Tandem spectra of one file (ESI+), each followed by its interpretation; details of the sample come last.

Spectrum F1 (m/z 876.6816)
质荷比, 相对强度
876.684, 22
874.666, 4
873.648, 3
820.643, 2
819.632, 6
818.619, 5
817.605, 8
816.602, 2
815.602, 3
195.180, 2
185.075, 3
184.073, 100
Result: Likely formula C52H94NO7P ([M+H]+, ion C52H95NO7P+). Class: Glycerophospholipids. Elutes at 8.7 min.
Annotated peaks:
  817.605: C49H86O7P+ (C3H9N lost)
  876.684: C52H95NO7P+ precursor

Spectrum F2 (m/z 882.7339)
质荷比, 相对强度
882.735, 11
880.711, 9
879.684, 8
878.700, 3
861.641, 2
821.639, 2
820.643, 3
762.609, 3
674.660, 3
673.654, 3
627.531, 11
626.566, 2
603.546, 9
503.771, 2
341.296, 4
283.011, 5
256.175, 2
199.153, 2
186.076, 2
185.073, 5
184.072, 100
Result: ether phosphatidylcholine; PC O-44:3; C52H100NO7P; [M+H]+. Only the total of carbons and double bonds is known. Elutes at 8.8 min.
Annotated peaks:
  603.546: C36H76O4P+
  882.735: C52H101NO7P+ precursor

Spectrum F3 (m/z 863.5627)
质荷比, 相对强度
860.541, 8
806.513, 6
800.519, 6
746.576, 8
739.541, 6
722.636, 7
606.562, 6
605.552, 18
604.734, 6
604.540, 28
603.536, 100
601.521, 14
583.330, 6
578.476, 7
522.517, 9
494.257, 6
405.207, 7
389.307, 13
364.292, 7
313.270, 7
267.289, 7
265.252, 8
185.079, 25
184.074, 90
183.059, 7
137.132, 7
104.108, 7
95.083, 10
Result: Unknown. Elutes at 8.9 min.

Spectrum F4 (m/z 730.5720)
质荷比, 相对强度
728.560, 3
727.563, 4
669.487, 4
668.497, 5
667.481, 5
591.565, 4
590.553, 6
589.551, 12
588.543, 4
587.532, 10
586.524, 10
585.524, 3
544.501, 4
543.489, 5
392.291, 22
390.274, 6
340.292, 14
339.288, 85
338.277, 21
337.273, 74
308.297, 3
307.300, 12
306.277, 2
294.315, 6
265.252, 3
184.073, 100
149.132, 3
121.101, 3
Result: The ion is C41H81NO7P+. Class: Glycerophospholipids. Elutes at 8.9 min.
Annotated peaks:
  294.315: C20H40N+
  307.300: C21H39O+
  337.273: C21H37O3+
  339.288: C21H39O3+
  390.274: C20H41NO4P+
  543.489: C33H68O3P+
  588.543: C35H75NO3P+
  589.551: C39H73O3+
  591.565: C39H75O3+
  668.497: C38H71NO6P+ (C3H10O lost)

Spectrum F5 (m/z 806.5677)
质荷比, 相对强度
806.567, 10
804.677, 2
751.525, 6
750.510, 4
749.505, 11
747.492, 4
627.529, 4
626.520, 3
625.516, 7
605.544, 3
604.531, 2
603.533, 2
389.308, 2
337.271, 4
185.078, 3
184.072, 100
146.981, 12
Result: Likely formula C46H80NO8P ([M+H]+, ion C46H81NO8P+). Class: Glycerophospholipids. Elutes at 9.0 min.
Annotated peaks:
  749.505: C43H74O8P+ (C3H7N lost)
  751.525: C43H76O8P+ (C3H5N lost)
  806.567: C46H81NO8P+ precursor

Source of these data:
Organism or sample type: Homo sapiens
MS platform: maXis
Study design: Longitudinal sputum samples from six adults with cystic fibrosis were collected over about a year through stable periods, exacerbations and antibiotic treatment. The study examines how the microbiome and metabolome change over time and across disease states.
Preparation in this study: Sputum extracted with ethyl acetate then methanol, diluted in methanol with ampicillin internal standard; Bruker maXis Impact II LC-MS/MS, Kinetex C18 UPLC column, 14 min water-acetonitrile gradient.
Sample: clinical group: cystic fibrosis; material: sputum; extract: ethyl acetate and methanol; method: Bruker maXis Impact II, C18 reversed-phase LC-MS/MS
Dataset: Longitudinal CF Sputum Samples
Accession: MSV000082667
